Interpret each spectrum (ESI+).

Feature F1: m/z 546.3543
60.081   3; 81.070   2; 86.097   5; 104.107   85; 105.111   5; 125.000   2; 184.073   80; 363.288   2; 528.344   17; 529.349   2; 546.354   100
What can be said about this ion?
Lipid: LPC 20:3 (C28H52NO7P, [M+H]+). Double-bond position and branching are not determined.
Peak formulas, by exact mass: 546.354: C28H53NO7P+ (precursor); 528.344: C28H51NO6P+ (H2O lost); 184.073: C5H15NO4P+; 104.107: C5H14NO+; 86.097: C5H12N+

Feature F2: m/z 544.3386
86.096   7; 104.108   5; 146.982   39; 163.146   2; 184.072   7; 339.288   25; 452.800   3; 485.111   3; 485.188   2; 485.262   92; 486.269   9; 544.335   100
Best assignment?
Ion C26H52NNaO7P+, likely [M+Na]+ of C26H52NO7P; structure open.
Peak formulas, by exact mass: 544.335: C26H52NNaO7P+ (precursor); 485.262: C23H43NaO7P+ (C3H9N lost); 146.982: C2H5NaO4P+; 104.108: C5H14NO+; 86.096: C5H12N+

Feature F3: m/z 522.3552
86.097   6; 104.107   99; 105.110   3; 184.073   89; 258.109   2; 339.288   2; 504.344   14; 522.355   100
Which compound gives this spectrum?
lysophosphatidylcholine; LPC 18:1; C26H52NO7P; [M+H]+.
Peak formulas, by exact mass: 522.355: C26H53NO7P+ (precursor); 504.344: C26H51NO6P+ (H2O lost); 184.073: C5H15NO4P+; 104.107: C5H14NO+; 86.097: C5H12N+

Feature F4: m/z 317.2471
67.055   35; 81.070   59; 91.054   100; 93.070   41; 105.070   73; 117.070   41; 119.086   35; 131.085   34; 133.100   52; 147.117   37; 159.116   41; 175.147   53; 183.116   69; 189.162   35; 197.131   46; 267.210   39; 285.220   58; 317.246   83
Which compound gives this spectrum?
Ion formula C21H33O2+; adduct and structure open.
Peak formulas, by exact mass: 317.246: C21H33O2+ (precursor); 285.220: C20H29O+ (CH4O lost); 267.210: C20H27+ (CH6O2 lost); 175.147: C13H19+; 159.116: C12H15+; 147.117: C11H15+; 133.100: C10H13+; 131.085: C10H11+; 119.086: C9H11+; 117.070: C9H9+; 105.070: C8H9+; 93.070: C7H9+; 91.054: C7H7+; 81.070: C6H9+; 67.055: C5H7+

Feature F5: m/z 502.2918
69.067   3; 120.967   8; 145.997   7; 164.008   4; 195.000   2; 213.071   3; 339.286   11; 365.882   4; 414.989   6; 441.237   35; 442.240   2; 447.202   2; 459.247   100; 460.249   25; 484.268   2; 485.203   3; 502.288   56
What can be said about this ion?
Ion C23H46NNaO7P+, likely [M+Na]+ of C23H46NO7P; structure open. Likely class: Glycerophospholipids.
Peak formulas, by exact mass: 502.288: C23H46NNaO7P+ (precursor); 459.247: C21H41NaO7P+ (C2H5N lost); 441.237: C21H39NaO6P+ (C2H7NO lost); 339.286: C19H40NaO3+; 145.997: C2H6NNaO3P+

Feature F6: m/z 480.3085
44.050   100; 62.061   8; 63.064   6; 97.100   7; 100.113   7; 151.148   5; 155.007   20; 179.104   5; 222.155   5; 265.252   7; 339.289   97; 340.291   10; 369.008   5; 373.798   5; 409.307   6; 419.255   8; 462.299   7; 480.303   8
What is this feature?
[M+H]+ of LPE 18:1, C23H46NO7P (rule-based lipid annotation).
Peak formulas, by exact mass: 480.303: C23H47NO7P+ (precursor); 462.299: C23H45NO6P+ (H2O lost); 419.255: C21H40O6P+ (C2H7NO lost); 409.307: C21H46O5P+ (C2HNO2 lost); 339.289: C21H39O3+; 265.252: C18H33O+; 151.148: C11H19+; 97.100: C7H13+; 62.061: C2H8NO+; 44.050: C2H6N+

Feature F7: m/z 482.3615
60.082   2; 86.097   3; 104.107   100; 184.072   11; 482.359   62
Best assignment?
Lipid LPC O-16:0 (C24H52NO6P, [M+H]+), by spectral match. Could also be PC O-16:0.
Peak formulas, by exact mass: 482.359: C24H53NO6P+ (precursor); 184.072: C5H15NO4P+; 104.107: C5H14NO+; 86.097: C5H12N+

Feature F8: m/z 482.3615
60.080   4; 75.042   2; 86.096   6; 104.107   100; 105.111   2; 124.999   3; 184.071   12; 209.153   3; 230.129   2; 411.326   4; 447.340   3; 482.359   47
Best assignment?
LPC O-16:0, C24H52NO6P, [M+H]+ (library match).
Peak formulas, by exact mass: 482.359: C24H53NO6P+ (precursor); 124.999: C2H6O4P+; 104.107: C5H14NO+; 86.096: C5H12N+; 60.080: C3H10N+

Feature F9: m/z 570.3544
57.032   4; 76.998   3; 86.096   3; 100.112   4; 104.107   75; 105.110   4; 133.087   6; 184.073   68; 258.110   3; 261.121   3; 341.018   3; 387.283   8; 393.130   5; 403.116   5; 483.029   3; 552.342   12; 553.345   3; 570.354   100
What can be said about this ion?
lysophosphatidylcholine; LPC 22:5; C30H52NO7P; [M+H]+.
Peak formulas, by exact mass: 570.354: C30H53NO7P+ (precursor); 552.342: C30H51NO6P+ (H2O lost); 184.073: C5H15NO4P+; 104.107: C5H14NO+; 100.112: C6H14N+

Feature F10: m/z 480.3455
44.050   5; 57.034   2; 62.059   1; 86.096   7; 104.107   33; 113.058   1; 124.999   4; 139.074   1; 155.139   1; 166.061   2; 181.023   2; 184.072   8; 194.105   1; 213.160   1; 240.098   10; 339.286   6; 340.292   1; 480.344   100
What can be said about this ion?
Ion C24H51NO6P+, likely [M+H]+ of C24H50NO6P; structure open. Likely class: Glycerophospholipids.
Peak formulas, by exact mass: 480.344: C24H51NO6P+ (precursor); 240.098: C8H19NO5P+; 184.072: C5H15NO4P+; 166.061: C5H13NO3P+; 124.999: C2H6O4P+; 104.107: C5H14NO+; 86.096: C5H12N+; 62.059: C2H8NO+; 44.050: C2H6N+

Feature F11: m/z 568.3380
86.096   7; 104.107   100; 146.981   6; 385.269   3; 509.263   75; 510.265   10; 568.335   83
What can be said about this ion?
Ion C28H52NNaO7P+, likely [M+Na]+ of C28H52NO7P; structure open.
Peak formulas, by exact mass: 568.335: C28H52NNaO7P+ (precursor); 509.263: C25H43NaO7P+ (C3H9N lost); 146.981: C2H5NaO4P+; 104.107: C5H14NO+; 86.096: C5H12N+

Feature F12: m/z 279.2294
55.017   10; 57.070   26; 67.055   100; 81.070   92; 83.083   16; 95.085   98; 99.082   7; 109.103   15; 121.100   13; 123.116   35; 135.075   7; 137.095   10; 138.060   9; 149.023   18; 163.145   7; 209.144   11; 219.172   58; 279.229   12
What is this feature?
Ion formula C18H31O2+; adduct and structure open.
Peak formulas, by exact mass: 279.229: C18H31O2+ (precursor); 137.095: C9H13O+; 123.116: C9H15+; 121.100: C9H13+; 95.085: C7H11+; 81.070: C6H9+; 67.055: C5H7+; 57.070: C4H9+; 55.017: C3H3O+

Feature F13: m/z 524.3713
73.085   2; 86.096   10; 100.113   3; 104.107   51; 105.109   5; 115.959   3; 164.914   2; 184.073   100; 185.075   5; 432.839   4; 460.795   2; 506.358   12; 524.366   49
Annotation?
Fragments are those of a lysophosphatidylcholine. Mass fits LPC 18:0, C26H54NO7P, as [M+H]+.
Peak formulas, by exact mass: 524.366: C26H55NO7P+ (precursor); 506.358: C26H53NO6P+ (H2O lost); 184.073: C5H15NO4P+; 104.107: C5H14NO+; 86.096: C5H12N+

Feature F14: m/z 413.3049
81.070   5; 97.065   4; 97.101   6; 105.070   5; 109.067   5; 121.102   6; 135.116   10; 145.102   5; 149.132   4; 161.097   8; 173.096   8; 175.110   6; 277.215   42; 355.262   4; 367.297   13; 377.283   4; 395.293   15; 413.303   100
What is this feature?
Ion formula C27H41O3+; adduct and structure open.
Peak formulas, by exact mass: 413.303: C27H41O3+ (precursor); 395.293: C27H39O2+ (H2O lost); 377.283: C27H37O+ (2 H2O lost); 367.297: C26H39O+ (CH2O2 lost); 355.262: C24H35O2+ (C3H6O lost); 277.215: C18H29O2+; 173.096: C12H13O+; 161.097: C11H13O+; 149.132: C11H17+; 135.116: C10H15+; 105.070: C8H9+; 97.101: C7H13+; 97.065: C6H9O+; 81.070: C6H9+

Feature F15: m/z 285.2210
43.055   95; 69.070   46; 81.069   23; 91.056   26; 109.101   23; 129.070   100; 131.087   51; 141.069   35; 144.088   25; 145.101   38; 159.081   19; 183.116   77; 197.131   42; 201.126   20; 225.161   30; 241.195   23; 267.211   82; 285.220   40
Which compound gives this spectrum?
Ion formula C20H29O+; adduct and structure open.
Peak formulas, by exact mass: 285.220: C20H29O+ (precursor); 267.211: C20H27+ (H2O lost); 241.195: C18H25+ (C2H4O lost); 201.126: C14H17O+ (C6H12 lost); 197.131: C15H17+ (C5H12O lost); 183.116: C14H15+; 159.081: C11H11O+; 145.101: C11H13+; 141.069: C11H9+; 129.070: C10H9+; 109.101: C8H13+; 81.069: C6H9+; 69.070: C5H9+; 43.055: C3H7+

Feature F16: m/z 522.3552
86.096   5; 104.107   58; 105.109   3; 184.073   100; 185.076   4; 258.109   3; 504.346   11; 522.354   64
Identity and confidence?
Lipid: LPC 18:1 (C26H52NO7P, [M+H]+). The chain is known only by its carbons and double bonds.
Peak formulas, by exact mass: 522.354: C26H53NO7P+ (precursor); 504.346: C26H51NO6P+ (H2O lost); 184.073: C5H15NO4P+; 104.107: C5H14NO+; 86.096: C5H12N+

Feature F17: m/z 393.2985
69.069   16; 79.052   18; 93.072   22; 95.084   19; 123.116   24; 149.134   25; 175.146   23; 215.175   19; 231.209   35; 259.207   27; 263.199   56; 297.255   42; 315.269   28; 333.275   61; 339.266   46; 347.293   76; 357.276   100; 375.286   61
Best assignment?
Ion formula C24H41O4+; adduct and structure open.
Peak formulas, by exact mass: 375.286: C24H39O3+ (H2O lost); 357.276: C24H37O2+ (2 H2O lost); 347.293: C23H39O2+ (CH2O2 lost); 339.266: C24H35O+ (3 H2O lost); 315.269: C22H35O+ (C2H6O3 lost); 297.255: C22H33+ (C2H8O4 lost); 263.199: C17H27O2+; 231.209: C17H27+; 123.116: C9H15+; 95.084: C7H11+; 69.069: C5H9+

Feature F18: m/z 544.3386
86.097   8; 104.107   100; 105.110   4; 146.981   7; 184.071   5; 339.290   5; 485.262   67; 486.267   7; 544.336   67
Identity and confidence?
C26H52NO7P, seen as [M+Na]+: LPC 18:1. Double-bond position and branching are not determined.
Peak formulas, by exact mass: 544.336: C26H52NNaO7P+ (precursor); 485.262: C23H43NaO7P+ (C3H9N lost); 339.290: C21H39O3+; 146.981: C2H5NaO4P+; 104.107: C5H14NO+; 86.097: C5H12N+

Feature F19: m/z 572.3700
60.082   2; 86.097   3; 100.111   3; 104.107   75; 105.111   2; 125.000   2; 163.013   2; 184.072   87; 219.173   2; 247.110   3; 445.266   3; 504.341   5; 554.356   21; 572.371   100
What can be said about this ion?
Lipid: LPC 22:4 (C30H54NO7P, [M+H]+). Double-bond position and branching are not determined.
Peak formulas, by exact mass: 572.371: C30H55NO7P+ (precursor); 554.356: C30H53NO6P+ (H2O lost); 504.341: C26H51NO6P+ (C4H4O lost); 184.072: C5H15NO4P+; 104.107: C5H14NO+

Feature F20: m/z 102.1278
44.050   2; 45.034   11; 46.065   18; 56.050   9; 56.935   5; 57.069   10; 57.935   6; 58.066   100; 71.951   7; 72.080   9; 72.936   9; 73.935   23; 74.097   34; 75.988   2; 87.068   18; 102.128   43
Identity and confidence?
Ion C6H16N+, likely [M+H]+ of C6H15N; structure open.
Candidates for C6H15N [M+H]+, with the chance of each: Triethylamine, CCN(CC)CC: 36%; hexylamine, CCCCCCN: 31%; methanidyl(3-methylbutyl)azanium, [CH2-][NH2+]CCC(C)C: 6%; none of these: 27%
Peak formulas, by exact mass: 102.128: C6H16N+ (precursor); 74.097: C4H12N+ (C2H4 lost); 72.080: C4H10N+ (C2H6 lost); 58.066: C3H8N+ (C3H8 lost); 57.069: C4H9+ (C2H7N lost); 46.065: C2H8N+ (C4H8 lost)

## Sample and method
Organism or sample type: Homo sapiens
Instrument: 6545 Q-TOF LC/MS
Study: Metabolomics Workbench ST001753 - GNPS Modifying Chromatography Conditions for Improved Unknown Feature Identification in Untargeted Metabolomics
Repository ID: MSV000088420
